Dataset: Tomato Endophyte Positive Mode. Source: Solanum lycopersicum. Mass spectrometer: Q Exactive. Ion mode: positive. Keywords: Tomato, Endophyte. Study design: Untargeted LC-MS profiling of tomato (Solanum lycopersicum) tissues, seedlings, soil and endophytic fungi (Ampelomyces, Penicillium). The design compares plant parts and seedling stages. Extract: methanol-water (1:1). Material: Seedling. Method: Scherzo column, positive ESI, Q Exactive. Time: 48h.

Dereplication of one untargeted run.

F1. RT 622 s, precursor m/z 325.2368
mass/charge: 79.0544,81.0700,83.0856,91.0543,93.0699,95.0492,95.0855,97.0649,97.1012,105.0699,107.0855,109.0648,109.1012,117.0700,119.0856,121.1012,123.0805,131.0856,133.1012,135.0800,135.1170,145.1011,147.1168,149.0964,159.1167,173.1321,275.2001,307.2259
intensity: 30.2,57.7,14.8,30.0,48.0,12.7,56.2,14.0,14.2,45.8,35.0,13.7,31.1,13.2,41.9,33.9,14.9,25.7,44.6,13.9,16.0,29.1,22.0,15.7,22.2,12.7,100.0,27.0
annotation: C6H7+,C6H9+,C6H11+,C7H7+,C7H9+,C6H7O+,C7H11+,C6H9O+,C7H13+,C8H9+,C8H11+,C7H9O+,C8H13+,C9H9+,C9H11+,-,C8H11O+,C10H11+,C10H13+,C9H11O+,C10H15+,C11H13+,C11H15+,C10H13O+,C12H15+,C13H17+,C18H27O2+,C19H31O3+
Composition C19H33O4+; not identified further.

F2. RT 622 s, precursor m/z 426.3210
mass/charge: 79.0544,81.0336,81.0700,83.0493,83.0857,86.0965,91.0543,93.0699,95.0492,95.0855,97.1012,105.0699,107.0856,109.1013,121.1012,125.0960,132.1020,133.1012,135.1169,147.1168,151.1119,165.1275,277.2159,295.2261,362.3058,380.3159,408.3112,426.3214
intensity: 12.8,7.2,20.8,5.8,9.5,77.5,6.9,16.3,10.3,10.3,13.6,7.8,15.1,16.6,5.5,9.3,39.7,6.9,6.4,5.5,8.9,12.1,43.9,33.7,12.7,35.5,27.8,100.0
annotation: C6H7+,C5H5O+,C6H9+,C5H7O+,C6H11+,C5H12N+,C7H7+,C7H9+,C6H7O+,C7H11+,C7H13+,C8H9+,C8H11+,C8H13+,-,C8H13O+,C6H14NO2+,C10H13+,C10H15+,C11H15+,C10H15O+,C11H17O+,C18H29O2+,C18H31O3+,C23H40NO2+,C23H42NO3+,C24H42NO4+,precursor
C24H44NO5+; most likely C24H43NO5 as [M+H]+. No structure assigned.

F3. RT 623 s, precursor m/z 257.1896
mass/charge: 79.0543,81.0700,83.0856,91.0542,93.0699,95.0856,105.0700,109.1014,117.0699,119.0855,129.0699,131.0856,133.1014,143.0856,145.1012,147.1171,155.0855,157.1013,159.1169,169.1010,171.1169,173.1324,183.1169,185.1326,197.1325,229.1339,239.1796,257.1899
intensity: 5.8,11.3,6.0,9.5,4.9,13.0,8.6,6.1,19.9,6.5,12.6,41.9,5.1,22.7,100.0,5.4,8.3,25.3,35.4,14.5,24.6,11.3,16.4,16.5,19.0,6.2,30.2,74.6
annotation: C6H7+,C6H9+,C6H11+,C7H7+,C7H9+,C7H11+,C8H9+,C8H13+,C9H9+,C9H11+,C10H9+,C10H11+,C10H13+,C11H11+,C11H13+,C11H15+,C12H11+,C12H13+,C12H15+,C13H13+,C13H15+,C13H17+,C14H15+,C14H17+,C15H17+,-,C18H23+,precursor
Composition C18H25O+; not identified further.

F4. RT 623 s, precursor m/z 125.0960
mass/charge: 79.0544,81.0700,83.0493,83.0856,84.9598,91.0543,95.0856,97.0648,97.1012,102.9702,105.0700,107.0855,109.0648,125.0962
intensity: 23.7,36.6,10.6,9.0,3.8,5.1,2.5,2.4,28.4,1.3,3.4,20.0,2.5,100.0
annotation: C6H7+,C6H9+,C5H7O+,C6H11+,-,C7H7+,C7H11+,C6H9O+,C7H13+,-,-,C8H11+,C7H9O+,precursor
Composition C8H13O+; not identified further. Possibly formed in the source.

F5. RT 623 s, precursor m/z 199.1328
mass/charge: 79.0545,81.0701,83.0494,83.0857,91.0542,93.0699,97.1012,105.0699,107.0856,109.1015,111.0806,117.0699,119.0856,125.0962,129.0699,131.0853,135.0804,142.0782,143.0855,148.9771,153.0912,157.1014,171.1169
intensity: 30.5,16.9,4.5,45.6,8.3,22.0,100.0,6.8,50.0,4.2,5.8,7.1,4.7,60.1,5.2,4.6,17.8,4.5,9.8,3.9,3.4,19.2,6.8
annotation: C6H7+,C6H9+,C5H7O+,C6H11+,C7H7+,C7H9+,C7H13+,C8H9+,C8H11+,C8H13+,C7H11O+,C9H9+,C9H11+,C8H13O+,C10H9+,C10H11+,C9H11O+,-,-,-,-,-,-
Composition C11H19O3+; not identified further.
Ranked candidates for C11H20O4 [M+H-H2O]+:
azelaic acid monoethyl ester, CCOC(=O)CCCCCCCC(=O)O (16%)
none of these (84%)

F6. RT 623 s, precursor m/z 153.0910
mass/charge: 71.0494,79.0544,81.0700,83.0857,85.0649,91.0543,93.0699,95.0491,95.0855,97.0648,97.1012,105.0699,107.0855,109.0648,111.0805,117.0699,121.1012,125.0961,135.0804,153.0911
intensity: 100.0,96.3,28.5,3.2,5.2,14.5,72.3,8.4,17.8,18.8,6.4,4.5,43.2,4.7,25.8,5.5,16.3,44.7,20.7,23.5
annotation: C4H7O+,C6H7+,C6H9+,-,C5H9O+,C7H7+,C7H9+,C6H7O+,C7H11+,C6H9O+,C7H13+,C8H9+,C8H11+,C7H9O+,C7H11O+,C9H9+,-,C8H13O+,C9H11O+,precursor
Composition C9H13O2+; not identified further.

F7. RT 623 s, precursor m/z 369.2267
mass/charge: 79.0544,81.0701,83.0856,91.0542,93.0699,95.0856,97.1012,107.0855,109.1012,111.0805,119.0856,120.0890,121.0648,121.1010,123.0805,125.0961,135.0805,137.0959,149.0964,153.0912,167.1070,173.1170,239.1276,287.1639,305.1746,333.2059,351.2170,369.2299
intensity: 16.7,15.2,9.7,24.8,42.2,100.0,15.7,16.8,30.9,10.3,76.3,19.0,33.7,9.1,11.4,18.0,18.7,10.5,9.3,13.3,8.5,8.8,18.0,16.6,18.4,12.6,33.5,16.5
annotation: C6H7+,C6H9+,C6H11+,C7H7+,C7H9+,C7H11+,C7H13+,C8H11+,C8H13+,C7H11O+,C9H11+,-,C8H9O+,-,C8H11O+,C8H13O+,C9H11O+,C9H13O+,C10H13O+,C9H13O2+,C10H15O2+,C9H17O3+,C13H19O4+,C18H23O3+,C18H25O4+,C20H29O4+,C20H31O5+,precursor
Composition C20H33O6+; not identified further.

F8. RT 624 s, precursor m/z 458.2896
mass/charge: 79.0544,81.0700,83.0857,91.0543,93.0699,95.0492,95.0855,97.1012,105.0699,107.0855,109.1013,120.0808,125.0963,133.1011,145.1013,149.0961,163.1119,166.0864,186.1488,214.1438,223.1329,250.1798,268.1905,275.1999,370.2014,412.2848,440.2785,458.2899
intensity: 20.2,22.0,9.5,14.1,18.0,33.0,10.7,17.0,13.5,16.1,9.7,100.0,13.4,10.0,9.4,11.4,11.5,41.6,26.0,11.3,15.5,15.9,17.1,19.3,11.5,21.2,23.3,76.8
annotation: C6H7+,C6H9+,C6H11+,C7H7+,C7H9+,C6H7O+,C7H11+,C7H13+,C8H9+,C8H11+,C8H13+,C8H10N+,C8H13O+,C10H13+,C11H13+,C10H13O+,C11H15O+,C9H12NO2+,C10H20NO2+,C11H20NO3+,C13H19O3+,C15H24NO2+,C15H26NO3+,C18H27O2+,C22H28NO4+,C26H38NO3+,C27H38NO4+,precursor
Composition C27H40NO5+; not identified further. Likely class: Carboxylic acids and derivatives.

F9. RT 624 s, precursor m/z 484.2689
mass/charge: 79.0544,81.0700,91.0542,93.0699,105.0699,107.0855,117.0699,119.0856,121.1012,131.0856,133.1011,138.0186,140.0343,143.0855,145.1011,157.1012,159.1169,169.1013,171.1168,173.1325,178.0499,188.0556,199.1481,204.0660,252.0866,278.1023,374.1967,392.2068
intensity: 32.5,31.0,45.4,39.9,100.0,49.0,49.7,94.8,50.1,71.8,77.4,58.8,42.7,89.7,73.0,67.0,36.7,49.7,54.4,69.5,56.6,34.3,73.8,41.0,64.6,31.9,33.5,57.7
annotation: C6H7+,C6H9+,C7H7+,C7H9+,C8H9+,C8H11+,C9H9+,C9H11+,-,C10H11+,C10H13+,C6H4NO3+,C6H6NO3+,C11H11+,C11H13+,C12H13+,C12H15+,C13H13+,C13H15+,C13H17+,C9H8NO3+,C7H10NO5+,C15H19+,C11H10NO3+,C12H14NO5+,C14H16NO5+,C21H28NO5+,C21H30NO6+
Composition C28H38NO6+; not identified further.

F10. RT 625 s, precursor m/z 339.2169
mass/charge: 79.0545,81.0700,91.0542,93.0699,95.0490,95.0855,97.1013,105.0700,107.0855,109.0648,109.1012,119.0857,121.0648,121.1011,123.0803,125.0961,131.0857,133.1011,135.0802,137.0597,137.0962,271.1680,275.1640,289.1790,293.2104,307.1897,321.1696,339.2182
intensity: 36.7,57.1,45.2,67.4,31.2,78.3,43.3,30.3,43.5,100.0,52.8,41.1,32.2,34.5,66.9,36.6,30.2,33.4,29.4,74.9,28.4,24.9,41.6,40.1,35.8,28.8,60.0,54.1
annotation: C6H7+,C6H9+,C7H7+,C7H9+,C6H7O+,C7H11+,C7H13+,C8H9+,C8H11+,C7H9O+,C8H13+,C9H11+,C8H9O+,-,C8H11O+,C8H13O+,C10H11+,C10H13+,C9H11O+,C8H9O2+,C9H13O+,C18H23O2+,C17H23O3+,C18H25O3+,C18H29O3+,C18H27O4+,-,precursor
C19H31O5+; most likely C19H30O5 as [M+H]+. No structure assigned.

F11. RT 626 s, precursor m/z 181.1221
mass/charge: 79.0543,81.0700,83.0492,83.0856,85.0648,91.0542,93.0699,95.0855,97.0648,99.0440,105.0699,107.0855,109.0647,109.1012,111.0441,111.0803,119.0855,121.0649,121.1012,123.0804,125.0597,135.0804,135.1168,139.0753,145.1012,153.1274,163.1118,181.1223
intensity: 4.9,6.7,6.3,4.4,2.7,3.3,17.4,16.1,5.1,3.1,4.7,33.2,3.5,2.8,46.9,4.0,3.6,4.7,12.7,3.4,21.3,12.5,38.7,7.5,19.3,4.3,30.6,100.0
annotation: C6H7+,C6H9+,C5H7O+,C6H11+,C5H9O+,C7H7+,C7H9+,C7H11+,C6H9O+,C5H7O2+,C8H9+,C8H11+,C7H9O+,C8H13+,C6H7O2+,C7H11O+,C9H11+,C8H9O+,-,C8H11O+,C7H9O2+,C9H11O+,C10H15+,C8H11O2+,C11H13+,C10H17O+,C11H15O+,precursor
C11H17O2+; most likely C11H16O2 as [M+H]+. No structure assigned.

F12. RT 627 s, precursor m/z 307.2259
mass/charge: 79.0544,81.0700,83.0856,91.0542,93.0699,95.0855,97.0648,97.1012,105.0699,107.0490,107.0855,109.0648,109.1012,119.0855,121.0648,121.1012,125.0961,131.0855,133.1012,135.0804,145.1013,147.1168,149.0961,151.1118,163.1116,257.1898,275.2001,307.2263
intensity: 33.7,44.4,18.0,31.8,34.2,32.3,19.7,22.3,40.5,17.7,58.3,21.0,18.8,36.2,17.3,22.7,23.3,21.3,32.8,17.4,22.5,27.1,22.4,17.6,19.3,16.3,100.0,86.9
annotation: C6H7+,C6H9+,C6H11+,C7H7+,C7H9+,C7H11+,C6H9O+,C7H13+,C8H9+,C7H7O+,C8H11+,C7H9O+,C8H13+,C9H11+,C8H9O+,-,C8H13O+,C10H11+,C10H13+,C9H11O+,C11H13+,C11H15+,C10H13O+,C10H15O+,C11H15O+,C18H25O+,C18H27O2+,precursor
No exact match. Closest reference: FA 18:2;O3 ([M+H-2H2O]+ 293.2111), shifted by +14.0157 (+CH2). That gives C19H31O3+. Probably one more CH2 (methylated form or homolog); the site is not known. The link is tentative.

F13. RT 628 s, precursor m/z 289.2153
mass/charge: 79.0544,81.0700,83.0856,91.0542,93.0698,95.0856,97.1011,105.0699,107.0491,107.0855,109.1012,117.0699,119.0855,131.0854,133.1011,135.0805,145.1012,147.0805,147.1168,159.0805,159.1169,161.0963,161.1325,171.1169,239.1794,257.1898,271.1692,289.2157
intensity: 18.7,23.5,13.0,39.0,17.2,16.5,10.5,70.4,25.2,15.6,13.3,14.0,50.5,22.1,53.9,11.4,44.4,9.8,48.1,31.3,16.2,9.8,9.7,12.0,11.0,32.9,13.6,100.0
annotation: C6H7+,C6H9+,C6H11+,C7H7+,C7H9+,C7H11+,C7H13+,C8H9+,C7H7O+,C8H11+,C8H13+,C9H9+,C9H11+,C10H11+,C10H13+,C9H11O+,C11H13+,C10H11O+,C11H15+,C11H11O+,C12H15+,C11H13O+,C12H17+,C13H15+,C18H23+,C18H25O+,-,precursor
Composition C19H29O2+; not identified further.

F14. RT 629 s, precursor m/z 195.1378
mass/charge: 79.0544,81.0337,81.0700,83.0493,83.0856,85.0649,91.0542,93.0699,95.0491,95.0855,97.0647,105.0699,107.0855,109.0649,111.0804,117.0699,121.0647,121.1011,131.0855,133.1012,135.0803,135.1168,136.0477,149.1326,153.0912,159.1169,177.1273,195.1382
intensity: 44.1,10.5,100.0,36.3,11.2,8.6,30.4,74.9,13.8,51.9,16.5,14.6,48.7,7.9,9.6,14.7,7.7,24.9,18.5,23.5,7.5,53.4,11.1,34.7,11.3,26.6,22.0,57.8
annotation: C6H7+,C5H5O+,C6H9+,C5H7O+,C6H11+,C5H9O+,C7H7+,C7H9+,C6H7O+,C7H11+,C6H9O+,C8H9+,C8H11+,C7H9O+,C7H11O+,C9H9+,C8H9O+,-,C10H11+,C10H13+,C9H11O+,C10H15+,-,C11H17+,C9H13O2+,C12H15+,C12H17O+,precursor
Composition C12H19O2+; not identified further.

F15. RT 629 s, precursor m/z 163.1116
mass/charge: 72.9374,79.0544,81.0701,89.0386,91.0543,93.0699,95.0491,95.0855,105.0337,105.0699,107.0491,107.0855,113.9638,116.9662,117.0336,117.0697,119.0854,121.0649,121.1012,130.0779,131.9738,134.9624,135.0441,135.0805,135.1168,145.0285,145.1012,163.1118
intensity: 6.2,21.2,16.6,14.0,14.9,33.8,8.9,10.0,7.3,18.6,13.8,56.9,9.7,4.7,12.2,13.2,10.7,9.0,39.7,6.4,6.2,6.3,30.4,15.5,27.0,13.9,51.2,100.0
annotation: -,C6H7+,C6H9+,C7H5+,C7H7+,C7H9+,C6H7O+,C7H11+,C7H5O+,C8H9+,C7H7O+,C8H11+,-,-,-,C9H9+,C9H11+,C8H9O+,-,C10H10+•,-,-,-,C9H11O+,C10H15+,-,C11H13+,precursor
Composition C11H15O+; not identified further.

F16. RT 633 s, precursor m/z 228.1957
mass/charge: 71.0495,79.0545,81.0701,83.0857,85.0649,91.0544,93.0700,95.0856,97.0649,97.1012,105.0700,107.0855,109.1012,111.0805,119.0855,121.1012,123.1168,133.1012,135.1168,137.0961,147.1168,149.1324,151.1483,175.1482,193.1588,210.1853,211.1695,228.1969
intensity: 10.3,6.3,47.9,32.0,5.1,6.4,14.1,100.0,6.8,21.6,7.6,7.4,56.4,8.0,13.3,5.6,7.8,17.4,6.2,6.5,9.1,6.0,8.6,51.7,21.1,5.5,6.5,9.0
annotation: C4H7O+,C6H7+,C6H9+,C6H11+,C5H9O+,C7H7+,C7H9+,C7H11+,C6H9O+,C7H13+,C8H9+,C8H11+,C8H13+,C7H11O+,C9H11+,-,C9H15+,C10H13+,C10H15+,-,C11H15+,C11H17+,C11H19+,C13H19+,C13H21O+,C13H24NO+,C13H23O2+,precursor
Composition C13H26NO2+; not identified further. Likely class: Fatty Acyls.

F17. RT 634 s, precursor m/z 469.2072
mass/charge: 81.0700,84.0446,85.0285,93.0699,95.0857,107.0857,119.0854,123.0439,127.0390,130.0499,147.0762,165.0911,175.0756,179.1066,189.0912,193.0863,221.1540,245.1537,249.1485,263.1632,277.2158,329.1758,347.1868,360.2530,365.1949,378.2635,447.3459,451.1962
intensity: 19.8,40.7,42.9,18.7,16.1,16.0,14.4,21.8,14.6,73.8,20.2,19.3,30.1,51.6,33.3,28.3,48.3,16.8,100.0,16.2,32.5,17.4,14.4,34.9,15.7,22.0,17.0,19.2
annotation: C6H9+,-,C4H5O2+,C7H9+,C7H11+,C8H11+,C9H11+,C7H7O2+,C6H7O3+,-,-,C10H13O2+,C11H11O2+,C11H15O2+,C12H13O2+,C11H13O3+,C14H21O2+,C16H21O2+,C15H21O3+,C16H23O3+,C18H29O2+,C20H25O4+,C20H27O5+,-,C20H29O6+,-,-,C23H31O9+
Composition C23H33O10+; not identified further.

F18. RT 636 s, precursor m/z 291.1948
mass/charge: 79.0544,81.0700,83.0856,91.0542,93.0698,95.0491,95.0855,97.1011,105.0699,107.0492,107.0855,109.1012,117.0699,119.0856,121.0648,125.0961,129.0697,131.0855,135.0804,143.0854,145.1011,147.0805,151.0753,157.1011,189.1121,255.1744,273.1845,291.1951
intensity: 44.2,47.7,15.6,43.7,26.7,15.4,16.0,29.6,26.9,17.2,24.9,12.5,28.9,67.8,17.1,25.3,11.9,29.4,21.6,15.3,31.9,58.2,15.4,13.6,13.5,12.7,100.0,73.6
annotation: C6H7+,C6H9+,C6H11+,C7H7+,C7H9+,C6H7O+,C7H11+,C7H13+,C8H9+,C7H7O+,C8H11+,C8H13+,C9H9+,C9H11+,C8H9O+,C8H13O+,C10H9+,C10H11+,C9H11O+,C11H11+,C11H13+,C10H11O+,C9H11O2+,C12H13+,-,C18H23O+,C18H25O2+,precursor
Composition C18H27O3+; not identified further.

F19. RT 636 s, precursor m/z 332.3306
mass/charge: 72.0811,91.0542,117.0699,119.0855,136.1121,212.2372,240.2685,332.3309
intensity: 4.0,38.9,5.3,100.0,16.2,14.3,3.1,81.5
annotation: C4H10N+,C7H7+,C9H9+,C9H11+,C9H14N+,C14H30N+,-,precursor
Composition C23H42N+; not identified further.

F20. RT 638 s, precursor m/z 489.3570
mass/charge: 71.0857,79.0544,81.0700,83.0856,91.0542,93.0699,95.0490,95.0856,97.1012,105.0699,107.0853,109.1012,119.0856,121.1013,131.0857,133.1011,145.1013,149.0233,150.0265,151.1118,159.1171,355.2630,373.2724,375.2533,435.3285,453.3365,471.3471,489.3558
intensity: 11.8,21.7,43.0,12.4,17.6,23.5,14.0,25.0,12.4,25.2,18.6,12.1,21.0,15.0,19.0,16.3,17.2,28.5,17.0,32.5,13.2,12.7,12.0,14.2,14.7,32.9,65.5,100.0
annotation: C5H11+,C6H7+,C6H9+,C6H11+,C7H7+,C7H9+,C6H7O+,C7H11+,C7H13+,C8H9+,C8H11+,C8H13+,C9H11+,-,C10H11+,C10H13+,C11H13+,C8H5O3+,-,C10H15O+,C12H15+,C24H35O2+,C24H37O3+,C23H35O4+,-,C30H45O3+,C30H47O4+,precursor
Composition C30H49O5+; not identified further.

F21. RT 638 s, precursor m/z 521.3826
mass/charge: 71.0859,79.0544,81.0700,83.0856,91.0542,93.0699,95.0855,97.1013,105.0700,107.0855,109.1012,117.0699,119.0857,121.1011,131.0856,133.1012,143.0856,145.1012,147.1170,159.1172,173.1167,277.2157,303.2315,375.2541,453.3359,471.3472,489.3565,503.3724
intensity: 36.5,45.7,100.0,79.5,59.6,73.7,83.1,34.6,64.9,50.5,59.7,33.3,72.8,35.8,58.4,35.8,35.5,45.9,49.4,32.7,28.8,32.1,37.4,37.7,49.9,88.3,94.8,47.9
annotation: C5H11+,C6H7+,C6H9+,C6H11+,C7H7+,C7H9+,C7H11+,C7H13+,C8H9+,C8H11+,C8H13+,C9H9+,C9H11+,-,C10H11+,C10H13+,C11H11+,C11H13+,C11H15+,C12H15+,C9H17O3+,C18H29O2+,C20H31O2+,C23H35O4+,C30H45O3+,C30H47O4+,C30H49O5+,C31H51O5+
C31H53O6+; most likely C31H52O6 as [M+H]+. No structure assigned.

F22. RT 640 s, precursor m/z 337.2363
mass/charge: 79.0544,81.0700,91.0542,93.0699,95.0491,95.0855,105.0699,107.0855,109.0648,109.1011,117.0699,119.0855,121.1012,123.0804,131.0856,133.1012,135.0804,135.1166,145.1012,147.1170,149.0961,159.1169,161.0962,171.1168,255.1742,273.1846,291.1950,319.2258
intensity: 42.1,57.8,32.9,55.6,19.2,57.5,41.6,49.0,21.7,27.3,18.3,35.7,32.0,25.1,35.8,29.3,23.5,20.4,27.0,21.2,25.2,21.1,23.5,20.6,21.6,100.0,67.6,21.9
annotation: C6H7+,C6H9+,C7H7+,C7H9+,C6H7O+,C7H11+,C8H9+,C8H11+,C7H9O+,C8H13+,C9H9+,C9H11+,-,C8H11O+,C10H11+,C10H13+,C9H11O+,C10H15+,C11H13+,C11H15+,C10H13O+,C12H15+,C11H13O+,-,-,-,-,C20H31O3+
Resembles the [M+H-H2O]+ spectrum of FA 18:3;O2 (m/z 293.2111); the precursor differs by +C2H4O. Ion formula C20H33O4+. The scaffold is a hypothesis.
